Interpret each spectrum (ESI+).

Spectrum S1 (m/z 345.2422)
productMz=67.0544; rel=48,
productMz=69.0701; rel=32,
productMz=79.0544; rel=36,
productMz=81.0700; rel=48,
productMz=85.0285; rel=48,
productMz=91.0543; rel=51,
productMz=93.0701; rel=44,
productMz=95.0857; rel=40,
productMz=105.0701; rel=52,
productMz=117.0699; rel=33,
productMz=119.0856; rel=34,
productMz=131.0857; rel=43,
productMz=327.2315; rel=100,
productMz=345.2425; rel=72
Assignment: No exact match. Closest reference: Prostaglandin A1, CCCCCC(O)C=CC1C=CC(=O)C1CCCCCCC(=O)O ([M+H-H2O]+ 319.2268), shifted by +26.0157 (+C2H2). That gives C22H33O3+. Most simply C2H2 more (two carbons and a double bond), position undetermined. The scaffold is a hypothesis. Retention time: 2.8 min.
Fragment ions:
345.2425: precursor
327.2315: C22H31O2+ (H2O lost)
131.0857: C10H11+
119.0856: C9H11+
117.0699: C9H9+
105.0701: C8H9+
95.0857: C7H11+
93.0701: C7H9+
91.0543: C7H7+
81.0700: C6H9+
79.0544: C6H7+
69.0701: C5H9+
67.0544: C5H7+

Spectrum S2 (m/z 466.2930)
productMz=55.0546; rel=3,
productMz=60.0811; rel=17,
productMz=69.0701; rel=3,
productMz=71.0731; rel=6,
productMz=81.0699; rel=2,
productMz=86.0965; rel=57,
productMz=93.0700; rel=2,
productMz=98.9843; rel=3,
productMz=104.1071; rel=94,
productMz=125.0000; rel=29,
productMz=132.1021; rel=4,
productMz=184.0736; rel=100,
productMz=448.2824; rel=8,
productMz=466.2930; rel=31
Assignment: Fragments are those of a lysophosphatidylcholine. Mass fits LPC 14:1, C22H44NO7P, as [M+H]+. The chain is known only by its carbons and double bonds. Retention time: 2.8 min.
Fragment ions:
466.2930: precursor
448.2824: C22H43NO6P+ (H2O lost)
184.0736: C5H15NO4P+
125.0000: C2H6O4P+
104.1071: C5H14NO+
86.0965: C5H12N+
60.0811: C3H10N+

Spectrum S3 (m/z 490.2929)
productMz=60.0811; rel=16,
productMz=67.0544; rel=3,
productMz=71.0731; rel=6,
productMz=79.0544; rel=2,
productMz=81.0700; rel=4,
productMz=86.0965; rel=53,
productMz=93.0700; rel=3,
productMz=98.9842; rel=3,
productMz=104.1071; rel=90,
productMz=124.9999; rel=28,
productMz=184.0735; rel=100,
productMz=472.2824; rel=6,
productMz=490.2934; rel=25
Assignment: Fragments are those of a lysophosphatidylcholine. Mass fits LPC 16:3, C24H44NO7P, as [M+H]+. Retention time: 2.8 min.
Fragment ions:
490.2934: precursor
472.2824: C24H43NO6P+ (H2O lost)
184.0735: C5H15NO4P+
124.9999: C2H6O4P+
104.1071: C5H14NO+
86.0965: C5H12N+
60.0811: C3H10N+

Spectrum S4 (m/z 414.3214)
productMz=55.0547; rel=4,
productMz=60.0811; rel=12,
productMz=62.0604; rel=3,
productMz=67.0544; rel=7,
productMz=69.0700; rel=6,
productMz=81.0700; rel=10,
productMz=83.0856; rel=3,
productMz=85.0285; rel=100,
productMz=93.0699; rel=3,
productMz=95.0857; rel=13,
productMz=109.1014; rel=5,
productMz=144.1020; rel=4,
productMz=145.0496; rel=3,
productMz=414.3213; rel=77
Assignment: CAR 16:1;O, C23H43NO5, [M+H]+; acylcarnitine by its class-specific fragments. Only the carbons, unsaturation and extra oxygens of the chain are known. Retention time: 2.8 min.
Fragment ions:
414.3213: precursor
144.1020: C7H14NO2+
109.1014: C8H13+
95.0857: C7H11+
85.0285: C4H5O2+
81.0700: C6H9+
69.0700: C5H9+
67.0544: C5H7+
60.0811: C3H10N+
55.0547: C4H7+

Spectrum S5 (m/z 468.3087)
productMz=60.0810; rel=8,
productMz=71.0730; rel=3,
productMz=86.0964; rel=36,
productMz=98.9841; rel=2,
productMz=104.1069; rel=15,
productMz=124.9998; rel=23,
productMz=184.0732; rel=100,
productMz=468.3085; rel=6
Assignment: Fragments are those of a lysophosphatidylcholine. Mass fits LPC 14:0, C22H46NO7P, as [M+H]+. Retention time: 2.8 min.
Fragment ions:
468.3085: precursor
184.0732: C5H15NO4P+
124.9998: C2H6O4P+
104.1069: C5H14NO+
86.0964: C5H12N+
60.0810: C3H10N+

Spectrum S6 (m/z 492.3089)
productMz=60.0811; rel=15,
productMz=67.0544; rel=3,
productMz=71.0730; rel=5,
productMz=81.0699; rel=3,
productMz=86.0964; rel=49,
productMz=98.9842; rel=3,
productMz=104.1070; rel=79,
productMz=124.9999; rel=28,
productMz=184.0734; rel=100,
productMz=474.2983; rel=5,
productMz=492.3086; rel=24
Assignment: [M+H]+ of LPC 16:2, C24H46NO7P (rule-based lipid annotation). Retention time: 2.8 min.
Fragment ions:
492.3086: precursor
474.2983: C24H45NO6P+ (H2O lost)
184.0734: C5H15NO4P+
124.9999: C2H6O4P+
104.1070: C5H14NO+
86.0964: C5H12N+
60.0811: C3H10N+

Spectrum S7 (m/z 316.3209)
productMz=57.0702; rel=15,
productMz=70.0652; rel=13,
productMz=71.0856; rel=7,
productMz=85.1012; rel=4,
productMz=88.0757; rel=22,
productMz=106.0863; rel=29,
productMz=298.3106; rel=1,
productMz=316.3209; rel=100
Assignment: The ion is C19H42NO2+. Retention time: 2.8 min.
Fragment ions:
316.3209: precursor
85.1012: C6H13+
71.0856: C5H11+
57.0702: C4H9+

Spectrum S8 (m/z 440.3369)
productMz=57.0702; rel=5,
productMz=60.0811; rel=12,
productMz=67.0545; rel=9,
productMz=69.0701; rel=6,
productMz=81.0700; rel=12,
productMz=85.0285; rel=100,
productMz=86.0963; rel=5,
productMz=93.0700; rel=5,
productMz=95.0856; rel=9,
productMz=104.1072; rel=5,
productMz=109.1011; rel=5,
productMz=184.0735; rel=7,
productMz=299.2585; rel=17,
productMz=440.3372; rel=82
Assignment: acylcarnitine; CAR 18:2;O; C25H45NO5; [M+H]+. Retention time: 2.8 min.
Fragment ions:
440.3372: precursor
299.2585: C18H35O3+
109.1011: C8H13+
104.1072: C5H14NO+
95.0856: C7H11+
93.0700: C7H9+
86.0963: C5H12N+
85.0285: C4H5O2+
81.0700: C6H9+
69.0701: C5H9+
67.0545: C5H7+
60.0811: C3H10N+
57.0702: C4H9+

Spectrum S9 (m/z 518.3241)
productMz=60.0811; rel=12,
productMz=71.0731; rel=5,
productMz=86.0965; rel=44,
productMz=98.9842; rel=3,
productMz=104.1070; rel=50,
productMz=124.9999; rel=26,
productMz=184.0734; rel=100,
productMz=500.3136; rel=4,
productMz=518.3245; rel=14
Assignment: The ion is C24H50NNaO7P+. Class: Glycerophospholipids. This ion alone may not settle the call. Retention time: 2.8 min.
Fragment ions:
518.3245: precursor
104.1070: C5H14NO+
86.0965: C5H12N+
60.0811: C3H10N+

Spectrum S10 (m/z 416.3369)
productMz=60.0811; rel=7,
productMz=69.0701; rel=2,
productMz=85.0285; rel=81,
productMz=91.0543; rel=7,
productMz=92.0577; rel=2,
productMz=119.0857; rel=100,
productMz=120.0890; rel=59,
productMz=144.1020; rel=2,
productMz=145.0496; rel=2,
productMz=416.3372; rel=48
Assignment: Lipid: CAR 16:0;O (C23H45NO5, [M+H]+). Retention time: 2.8 min.
Fragment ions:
416.3372: precursor
119.0857: C9H11+
91.0543: C7H7+
85.0285: C4H5O2+
60.0811: C3H10N+

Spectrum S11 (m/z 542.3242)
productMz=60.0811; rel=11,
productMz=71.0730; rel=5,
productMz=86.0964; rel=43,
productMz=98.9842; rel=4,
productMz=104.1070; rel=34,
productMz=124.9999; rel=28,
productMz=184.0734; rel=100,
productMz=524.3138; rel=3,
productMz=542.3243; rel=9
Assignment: The ion is C26H50NNaO7P+. This ion alone may not settle the call. Retention time: 2.9 min.
Fragment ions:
542.3243: precursor
104.1070: C5H14NO+
86.0964: C5H12N+
60.0811: C3H10N+

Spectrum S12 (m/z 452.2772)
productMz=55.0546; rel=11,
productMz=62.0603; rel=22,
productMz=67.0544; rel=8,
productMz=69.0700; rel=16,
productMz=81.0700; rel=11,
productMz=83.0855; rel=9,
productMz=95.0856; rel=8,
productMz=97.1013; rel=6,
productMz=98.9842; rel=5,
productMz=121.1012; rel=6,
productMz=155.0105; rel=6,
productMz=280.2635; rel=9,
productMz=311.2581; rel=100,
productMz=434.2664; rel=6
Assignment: lysophosphatidylethanolamine; LPE 16:1; C21H42NO7P; [M+H]+. Double-bond position and branching are not determined. Retention time: 2.9 min.
Fragment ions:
434.2664: C21H41NO6P+ (H2O lost)
311.2581: C19H35O3+
280.2635: C18H34NO+
155.0105: C3H8O5P+
121.1012: C9H13+
98.9842: H4O4P+
97.1013: C7H13+
95.0856: C7H11+
83.0855: C6H11+
81.0700: C6H9+
69.0700: C5H9+
67.0544: C5H7+
62.0603: C2H8NO+
55.0546: C4H7+

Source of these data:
Species: Mus musculus
Mass spectrometer: Q Exactive
Material: large intestine tissue
Setting: 5 cm from anus
Health: Chagas disease
Method: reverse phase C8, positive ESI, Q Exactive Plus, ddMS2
Time: 12 days post infection
Treatment: Trypanosoma cruzi infection
Project: Mice GIMap Large-Intestine Positive
Repository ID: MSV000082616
